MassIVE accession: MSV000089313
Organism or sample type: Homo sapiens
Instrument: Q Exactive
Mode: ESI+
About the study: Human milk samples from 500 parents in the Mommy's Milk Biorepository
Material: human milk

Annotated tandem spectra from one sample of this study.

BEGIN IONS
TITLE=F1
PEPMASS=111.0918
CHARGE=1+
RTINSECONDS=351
111.0918 100 precursor
70.0655 19 C4H8N+ (loss of C2H3N)
83.0494 10
55.0548 7 C4H7+ (loss of C2H4N2)
88.0044 7
93.0448 6
89.0020 4
82.0653 4 C5H8N+ (loss of CH3N)
69.0450 3 C3H5N2+ (loss of C3H6)
65.0389 2 C5H5+ (loss of CH6N2)
105.0035 2
96.0809 2
69.0338 2
98.0073 2
97.0095 2
101.0252 2
87.0043 2
56.0500 2 C3H6N+ (loss of C3H5N)
84.0810 2 C5H10N+ (loss of HCN)
84.0446 1
95.0128 1
63.0941 1
65.9260 1
END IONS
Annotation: Ion formula C6H11N2+; adduct and structure open.

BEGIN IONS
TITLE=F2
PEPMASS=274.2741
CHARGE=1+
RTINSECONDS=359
274.2744 100 precursor
57.0704 13 C4H9+
91.8910 10
59.0496 8 C3H7O+
71.0858 8 C5H11+
106.0864 8 C4H12NO2+
85.1014 7 C6H13+
88.0757 7 C4H10NO+
89.0598 5
256.2630 4 C16H34NO+ (loss of H2O)
76.0548 3
70.0655 3 C4H8N+
118.1196 3
61.9269 2
91.8936 2
74.9953 2
70.0233 2
56.0008 2
55.0329 2
END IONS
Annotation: Ion formula C16H36NO2+; adduct and structure open.

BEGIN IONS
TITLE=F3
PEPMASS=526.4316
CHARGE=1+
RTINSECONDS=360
89.0598 100
133.0860 64
327.2015 22 C14H31O8+
177.1121 10
328.2052 5
87.0442 4 C4H7O2+
134.0893 4
90.0632 3
221.1386 3
239.1494 3
283.1759 3
END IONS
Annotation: C27H60NO8+; most likely C27H56O8 as [M+NH4]+. No structure assigned. Likely class: Organooxygen compounds.
Structure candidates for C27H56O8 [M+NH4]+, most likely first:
- CCCCCCCCCCCCCOCCOCCOCCOCCOCCOCCOCCO 19%
- CCCCCCCCCCCC(C)OCCOCCOCCOCCOCCOCCOCCO (in silico) 10%
- none of these 71%
